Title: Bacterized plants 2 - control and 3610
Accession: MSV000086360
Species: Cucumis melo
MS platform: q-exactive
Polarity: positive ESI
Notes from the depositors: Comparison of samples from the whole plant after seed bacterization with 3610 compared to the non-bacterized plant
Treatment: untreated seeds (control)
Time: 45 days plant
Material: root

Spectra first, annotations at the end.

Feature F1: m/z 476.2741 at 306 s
120.966	0.12
195.003	0.08 [C3H9NaO6P+]
313.273	0.33 [C19H37O3+ loss of C2H7NNaO4P]
353.267	0.04 [C19H38NaO4+ loss of C2H6NO3P]
415.222	0.24 [C19H37NaO6P+ loss of C2H7NO]
433.233	1.00 [C19H39NaO7P+ loss of C2H5N]
476.273	0.24 [C21H44NNaO7P+ (precursor)]
Feature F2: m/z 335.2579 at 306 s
79.054	0.21 [C6H7+]
81.070	0.50 [C6H9+]
83.086	0.08 [C6H11+]
91.054	0.11 [C7H7+]
93.070	0.31 [C7H9+]
95.086	0.56 [C7H11+]
105.070	0.10 [C8H9+]
107.086	0.21 [C8H11+]
109.101	0.27 [C8H13+]
119.085	0.11 [C9H11+]
121.101	0.23 [C9H13+]
131.085	0.10 [C10H11+]
133.102	0.16 [C10H13+]
135.117	0.15 [C10H15+]
147.117	0.11 [C11H15+ loss of C10H20O3]
149.132	0.09 [C11H17+ loss of C10H18O3]
159.117	0.10 [C12H15+ loss of C9H20O3]
161.132	0.11 [C12H17+ loss of C9H18O3]
173.132	0.08 [C13H17+ loss of C8H18O3]
233.153	0.08 [C15H21O2+ loss of C6H14O]
261.220	0.08 [C18H29O+ loss of C3H6O2]
335.257	1.00 [C21H35O3+ (precursor)]
Feature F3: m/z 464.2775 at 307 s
79.054	0.10 [C6H7+]
81.070	0.23 [C6H9+]
91.054	0.05 [C7H7+]
93.070	0.17 [C7H9+]
95.086	0.25 [C7H11+]
105.070	0.05 [C8H9+]
107.086	0.12 [C8H11+]
109.101	0.12 [C8H13+]
113.000	0.49 [CH6O4P+]
119.085	0.08 [C9H11+]
121.101	0.13 [C9H13+]
123.117	0.05 [C9H15+]
133.101	0.07 [C10H13+]
135.117	0.11 [C10H15+]
147.117	0.06 [C11H15+]
149.133	0.06 [C11H17+]
169.026	0.68 [C4H10O5P+]
173.133	0.06 [C13H17+]
187.037	0.06 [C4H12O6P+]
243.211	0.06 [C18H27+]
261.221	0.23 [C18H29O+]
335.258	1.00 [C21H35O3+ loss of CH8NO4P]
Feature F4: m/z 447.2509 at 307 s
79.054	0.13 [C6H7+]
81.070	0.32 [C6H9+]
91.054	0.08 [C7H7+]
93.070	0.25 [C7H9+]
95.086	0.30 [C7H11+]
105.070	0.10 [C8H9+]
107.086	0.18 [C8H11+]
109.101	0.18 [C8H13+]
113.000	0.90 [CH6O4P+]
119.086	0.12 [C9H11+]
121.101	0.20 [C9H13+]
131.086	0.10 [C10H11+]
133.101	0.12 [C10H13+]
135.117	0.17 [C10H15+]
145.101	0.09 [C11H13+]
149.133	0.10 [C11H17+]
163.148	0.08 [C12H19+]
169.026	1.00 [C4H10O5P+]
187.037	0.11 [C4H12O6P+]
243.211	0.17 [C18H27+]
261.221	0.32 [C18H29O+ loss of C4H11O6P]
335.258	0.80 [C21H35O3+ loss of CH5O4P]
Feature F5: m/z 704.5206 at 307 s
79.055	0.04
81.070	0.21 [C6H9+]
83.086	0.08 [C6H11+]
85.101	0.09 [C6H13+]
89.060	0.04
93.070	0.07 [C7H9+]
95.086	0.22 [C7H11+]
97.101	0.04
107.086	0.05 [C8H11+]
109.101	0.11 [C8H13+]
121.101	0.03
123.117	0.07 [C9H15+]
137.132	0.04
169.026	0.08 [C4H10O5P+]
263.237	0.04
575.503	1.00 [C37H67O4+ loss of CH8NO4P]
Feature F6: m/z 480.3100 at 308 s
81.070	0.10 [C6H9+]
83.086	0.08 [C6H11+]
93.070	0.04
95.085	0.08 [C7H11+]
97.101	0.04 [C7H13+]
107.086	0.04
109.101	0.05 [C8H13+]
121.101	0.04 [C9H13+]
135.117	0.04
155.011	0.05 [C3H8O5P+]
168.079	0.04
265.252	0.04 [C18H33O+]
308.295	0.14 [C20H38NO+ loss of C3H9O6P]
339.290	1.00 [C21H39O3+ loss of C2H8NO4P]
Feature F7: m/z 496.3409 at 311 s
86.097	0.19 [C5H12N+]
104.107	0.78 [C5H14NO+]
125.000	0.08 [C2H6O4P+]
184.073	1.00 [C5H15NO4P+]
478.328	0.08 [C24H49NO6P+ loss of H2O]
496.340	0.21 [C24H51NO7P+ (precursor)]
Feature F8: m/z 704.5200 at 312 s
79.055	0.04 [C6H7+]
81.070	0.21 [C6H9+]
83.086	0.06 [C6H11+]
85.101	0.06 [C6H13+]
93.070	0.05 [C7H9+]
95.086	0.26 [C7H11+]
97.101	0.05 [C7H13+]
107.086	0.03
109.101	0.14 [C8H13+]
123.117	0.07 [C9H15+]
137.133	0.03
169.026	0.08 [C4H10O5P+]
184.074	0.04 [C5H15NO4P+]
239.237	0.03
575.503	1.00 [C37H67O4+ loss of CH8NO4P]
Feature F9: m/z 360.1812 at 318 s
91.054	0.10 [C7H7+]
105.034	0.41 [C7H5O+]
163.075	1.00 [C10H11O2+ loss of C10H15NO3]
268.300	0.06
Feature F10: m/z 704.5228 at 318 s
79.055	0.04
81.070	0.26 [C6H9+]
83.086	0.10 [C6H11+]
85.101	0.08 [C6H13+]
93.070	0.07 [C7H9+]
95.086	0.27 [C7H11+]
97.101	0.06 [C7H13+]
107.086	0.03
109.101	0.15 [C8H13+]
113.000	0.04
121.101	0.04
123.117	0.09 [C9H15+]
133.101	0.03
137.133	0.04 [C10H17+]
169.026	0.09 [C4H10O5P+]
184.073	0.10 [C5H15NO4P+]
239.237	0.03
263.237	0.04
575.503	1.00 [C37H67O4+ loss of CH8NO4P]
Feature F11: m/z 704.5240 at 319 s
79.054	0.04 [C6H7+]
81.070	0.23 [C6H9+]
83.086	0.08 [C6H11+]
85.101	0.06 [C6H13+]
93.070	0.05 [C7H9+]
95.086	0.21 [C7H11+]
97.101	0.04 [C7H13+]
107.086	0.04 [C8H11+]
109.101	0.12 [C8H13+]
121.101	0.04
123.117	0.07 [C9H15+]
133.101	0.03
135.117	0.03
169.026	0.09 [C4H10O5P+]
239.237	0.03
575.503	1.00 [C37H67O4+ loss of CH8NO4P]
Feature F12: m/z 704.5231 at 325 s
79.055	0.04
81.070	0.20 [C6H9+]
83.086	0.07 [C6H11+]
85.101	0.06 [C6H13+]
89.060	0.04
93.070	0.06 [C7H9+]
95.086	0.22 [C7H11+]
97.101	0.04 [C7H13+]
107.086	0.04
109.101	0.11 [C8H13+]
121.101	0.04
123.117	0.06 [C9H15+]
133.086	0.04
169.026	0.08 [C4H10O5P+]
224.165	0.03
263.237	0.03
575.503	1.00 [C37H67O4+ loss of CH8NO4P]
Feature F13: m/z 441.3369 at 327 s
81.070	0.61 [C6H9+]
83.086	0.98 [C6H11+]
85.065	0.33 [C5H9O+]
93.070	0.31 [C7H9+]
95.086	1.00 [C7H11+]
97.101	0.24 [C7H13+]
107.086	0.51 [C8H11+]
109.101	0.28 [C8H13+]
119.086	0.19 [C9H11+]
121.101	0.44 [C9H13+]
133.101	0.20 [C10H13+]
135.117	0.19 [C10H15+]
137.133	0.42 [C10H17+]
145.101	0.19 [C11H13+]
159.117	0.16 [C12H15+]
173.096	0.27 [C12H13O+]
215.143	0.16 [C15H19O+]
285.185	0.50 [C19H25O2+ loss of C10H20O]
339.232	0.23 [C23H31O2+ loss of C6H14O]
405.314	0.23 [C29H41O+ loss of 2 H2O]
423.327	0.95 [C29H43O2+ loss of H2O]
441.337	0.83 [C29H45O3+ (precursor)]
Feature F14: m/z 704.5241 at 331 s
79.054	0.04 [C6H7+]
81.070	0.22 [C6H9+]
83.086	0.06 [C6H11+]
85.101	0.06 [C6H13+]
93.070	0.07 [C7H9+]
95.086	0.22 [C7H11+]
97.101	0.04 [C7H13+]
107.086	0.04 [C8H11+]
109.101	0.12 [C8H13+]
113.000	0.03
121.101	0.04 [C9H13+]
123.117	0.05 [C9H15+]
169.026	0.08 [C4H10O5P+]
184.073	0.06 [C5H15NO4P+]
239.237	0.04
575.503	1.00 [C37H67O4+ loss of CH8NO4P]
Feature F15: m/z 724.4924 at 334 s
79.054	0.18 [C6H7+]
81.070	0.20 [C6H9+]
91.054	0.10 [C7H7+]
93.070	0.32 [C7H9+]
95.086	0.21 [C7H11+]
103.039	0.13 [C4H7O3+]
105.070	0.09 [C8H9+]
107.086	0.18 [C8H11+]
109.101	0.10 [C8H13+]
119.086	0.10 [C9H11+]
121.101	0.20 [C9H13+]
131.086	0.07 [C10H11+]
133.101	0.07 [C10H13+]
135.117	0.12 [C10H15+]
145.101	0.05 [C11H13+]
147.117	0.06 [C11H15+]
149.133	0.07 [C11H17+]
159.117	0.05 [C12H15+]
161.133	0.05 [C12H17+]
169.026	0.07
261.221	0.08 [C18H29O+]
595.473	1.00
Feature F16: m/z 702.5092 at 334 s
79.054	0.09 [C6H7+]
81.070	0.15 [C6H9+]
83.086	0.07 [C6H11+]
85.101	0.07 [C6H13+]
91.054	0.04
93.070	0.12 [C7H9+]
95.086	0.19 [C7H11+]
97.101	0.04 [C7H13+]
103.039	0.13 [C4H7O3+]
105.070	0.03
107.086	0.08 [C8H11+]
109.101	0.10 [C8H13+]
119.086	0.04
121.101	0.10 [C9H13+]
123.117	0.05 [C9H15+]
133.101	0.04
135.117	0.05 [C10H15+]
169.026	0.08 [C4H10O5P+]
184.073	0.16 [C5H15NO4P+]
239.237	0.04
313.273	0.03
573.488	1.00 [C37H65O4+ loss of CH8NO4P]
Feature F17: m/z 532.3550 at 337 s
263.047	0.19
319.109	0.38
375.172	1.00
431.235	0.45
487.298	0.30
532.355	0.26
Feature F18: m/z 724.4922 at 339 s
79.054	0.19 [C6H7+]
81.070	0.20 [C6H9+]
91.054	0.09 [C7H7+]
93.070	0.25 [C7H9+]
95.086	0.16 [C7H11+]
105.070	0.08 [C8H9+]
107.086	0.18 [C8H11+]
109.101	0.08 [C8H13+]
119.086	0.08 [C9H11+]
121.101	0.17 [C9H13+]
131.086	0.07 [C10H11+]
133.101	0.08 [C10H13+]
135.117	0.10 [C10H15+]
145.101	0.05 [C11H13+]
147.117	0.05 [C11H15+]
149.133	0.05 [C11H17+]
159.117	0.05 [C12H15+]
161.133	0.05 [C12H17+]
169.026	0.07
261.221	0.07 [C18H29O+]
317.247	0.05
595.473	1.00
Feature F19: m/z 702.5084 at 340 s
79.055	0.09 [C6H7+]
81.070	0.20 [C6H9+]
83.086	0.08 [C6H11+]
85.101	0.08 [C6H13+]
91.054	0.05 [C7H7+]
93.070	0.12 [C7H9+]
95.086	0.20 [C7H11+]
97.101	0.05 [C7H13+]
105.070	0.04 [C8H9+]
107.085	0.10 [C8H11+]
109.101	0.11 [C8H13+]
119.086	0.04 [C9H11+]
121.101	0.10 [C9H13+]
123.117	0.05 [C9H15+]
131.086	0.03
133.101	0.03
135.117	0.07 [C10H15+]
169.026	0.09 [C4H10O5P+]
239.237	0.03
313.274	0.03
573.488	1.00 [C37H65O4+ loss of CH8NO4P]
Feature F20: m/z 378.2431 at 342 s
81.070	0.03 [C6H9+]
95.086	0.06 [C7H11+]
107.086	0.05 [C8H11+]
121.101	0.03 [C9H13+]
134.060	0.03 [C8H8NO+]
177.164	0.05 [C13H21+]
185.084	0.02
188.071	0.60 [C11H10NO2+ loss of C14H22]
202.086	0.41 [C12H12NO2+ loss of C13H20]
237.115	0.02
242.118	0.02
254.118	0.08 [C16H16NO2+ loss of C9H16]
378.243	1.00 [C25H32NO2+ (precursor)]
Feature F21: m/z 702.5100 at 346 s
79.055	0.09 [C6H7+]
81.070	0.16 [C6H9+]
83.086	0.08 [C6H11+]
85.101	0.05 [C6H13+]
91.054	0.03
93.070	0.13 [C7H9+]
95.086	0.23 [C7H11+]
97.101	0.03
105.070	0.03
107.086	0.08 [C8H11+]
109.101	0.12 [C8H13+]
113.000	0.03
119.086	0.04 [C9H11+]
121.101	0.06 [C9H13+]
123.117	0.04
133.102	0.03
135.117	0.06 [C10H15+]
147.117	0.03
169.026	0.10 [C4H10O5P+]
239.237	0.04
317.247	0.03
573.488	1.00 [C37H65O4+ loss of CH8NO4P]
Feature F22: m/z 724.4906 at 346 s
79.054	0.19 [C6H7+]
81.070	0.20 [C6H9+]
91.055	0.10 [C7H7+]
93.070	0.23 [C7H9+]
95.086	0.16 [C7H11+]
105.070	0.04
107.085	0.13 [C8H11+]
109.101	0.04 [C8H13+]
119.086	0.10 [C9H11+]
121.101	0.20 [C9H13+]
131.085	0.03
133.101	0.05 [C10H13+]
135.117	0.11 [C10H15+]
145.101	0.05 [C11H13+]
149.133	0.09 [C11H17+]
159.117	0.03
169.026	0.05
173.133	0.03
261.222	0.09 [C18H29O+]
317.249	0.04
335.258	0.03
595.472	1.00
Feature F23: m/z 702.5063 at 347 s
79.054	0.07 [C6H7+]
81.070	0.18 [C6H9+]
83.086	0.06 [C6H11+]
85.101	0.06 [C6H13+]
93.070	0.11 [C7H9+]
95.086	0.17 [C7H11+]
105.070	0.06 [C8H9+]
107.086	0.08 [C8H11+]
109.101	0.10 [C8H13+]
121.101	0.06 [C9H13+]
131.070	0.03
133.101	0.05 [C10H13+]
135.117	0.05 [C10H15+]
169.026	0.05 [C4H10O5P+]
573.488	1.00 [C37H65O4+ loss of CH8NO4P]
Feature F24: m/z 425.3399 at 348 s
79.054	0.05 [C6H7+]
81.070	0.50 [C6H9+]
83.086	0.11 [C6H11+]
93.070	0.11 [C7H9+]
95.086	1.00 [C7H11+]
105.070	0.06 [C8H9+]
107.085	0.11 [C8H11+]
109.101	0.33 [C8H13+]
111.040	0.05
119.086	0.10 [C9H11+]
121.101	0.08 [C9H13+]
123.117	0.07 [C9H15+]
131.086	0.06 [C10H11+]
133.101	0.21 [C10H13+]
135.117	0.08 [C10H15+]
137.133	0.44 [C10H17+]
137.933	0.05
147.117	0.07 [C11H15+]
149.133	0.07 [C11H17+]
183.117	0.06 [C14H15+]
407.331	0.70 [C29H43O+ loss of H2O]
425.342	0.11 [C29H45O2+ (precursor)]
Feature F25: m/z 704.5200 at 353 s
81.070	0.23 [C6H9+]
83.086	0.09 [C6H11+]
85.101	0.04 [C6H13+]
93.070	0.06 [C7H9+]
95.086	0.29 [C7H11+]
109.101	0.15 [C8H13+]
123.117	0.10 [C9H15+]
169.026	0.11 [C4H10O5P+]
263.237	0.03
575.504	1.00 [C37H67O4+ loss of CH8NO4P]

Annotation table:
F1 (476.2741): C21H44NO7P, seen as [M+Na]+: LPE 16:0.
F2 (335.2579): Ion formula C21H35O3+; adduct and structure open.
F3 (464.2775): Ion C22H43NO7P+, likely [M+NH4]+ of C22H39O7P; structure open. Likely class: Glycerophospholipids.
Candidates for C22H39O7P [M+NH4]+, with the chance of each: 0.16 CCC=CCC=CCC=CCCCCCCCC(=O)OCC(O)COP(=O)(O)OC (in silico); 0.03 CCC=CCC=CCC=CCCCCCCCC(=O)OC(CO)COP(=O)(O)OC (in silico); 0.81 none of these
F4 (447.2509): Ion C22H40O7P+, likely [M+H]+ of C22H39O7P; structure open. Likely class: Glycerophospholipids. (p = 0.98).
Candidates for C22H39O7P [M+H]+, with the chance of each: 0.11 CCC=CCC=CCC=CCCCCCCCC(=O)OCC(O)COP(=O)(O)OC (in silico); 0.04 CCC=CCC=CCC=CCCCCCCCC(=O)OC(CO)COP(=O)(O)OC (in silico); 0.85 none of these
F5 (704.5206): Ion formula C38H75NO8P+; adduct and structure open.
F6 (480.3100): LPE 18:1, C23H46NO7P, [M+H]+; lysophosphatidylethanolamine by its class-specific fragments.
F7 (496.3409): Fragments are those of a lysophosphatidylcholine. Mass fits LPC 16:0, C24H50NO7P, as [M+H]+.
F8 (704.5200): Ion formula C38H75NO8P+; adduct and structure open. (p = 1.00)
F9 (360.1812): Ion formula C20H26NO5+; adduct and structure open. (p = 0.99)
F10 (704.5228): Ion formula C38H75NO8P+; adduct and structure open. Likely class: Glycerophospholipids. (p = 1.00)
F11 (704.5240): Ion formula C38H75NO8P+; adduct and structure open. (p = 1.00)
F12 (704.5231): Ion formula C38H75NO8P+; adduct and structure open. Likely class: Glycerophospholipids.
F13 (441.3369): Ion formula C29H45O3+; adduct and structure open.
F14 (704.5241): Ion formula C38H75NO8P+; adduct and structure open. Likely class: Glycerophospholipids.
F15 (724.4924): Ion formula C38H72NNaO8P+; adduct and structure open. Another ion of the same compound would help confirm this.
F16 (702.5092): Ion formula C38H73NO8P+; adduct and structure open. Likely class: Glycerophospholipids. (p = 0.99)
F17 (532.3550): No confident match or formula.
F18 (724.4922): Ion formula C38H72NNaO8P+; adduct and structure open. Another ion of the same compound would help confirm this. (p = 0.94)
F19 (702.5084): Ion formula C38H73NO8P+; adduct and structure open. Likely class: Glycerophospholipids.
F20 (378.2431): Ion formula C25H32NO2+; adduct and structure open.
F21 (702.5100): Ion formula C38H73NO8P+; adduct and structure open. Likely class: Glycerophospholipids.
F22 (724.4906): Ion formula C38H72NNaO8P+; adduct and structure open. Another ion of the same compound would help confirm this.
F23 (702.5063): Ion formula C38H73NO8P+; adduct and structure open. Likely class: Glycerophospholipids.
F24 (425.3399): Ion formula C29H45O2+; adduct and structure open.
F25 (704.5200): Ion formula C38H75NO8P+; adduct and structure open. Likely class: Glycerophospholipids. (p = 1.00)
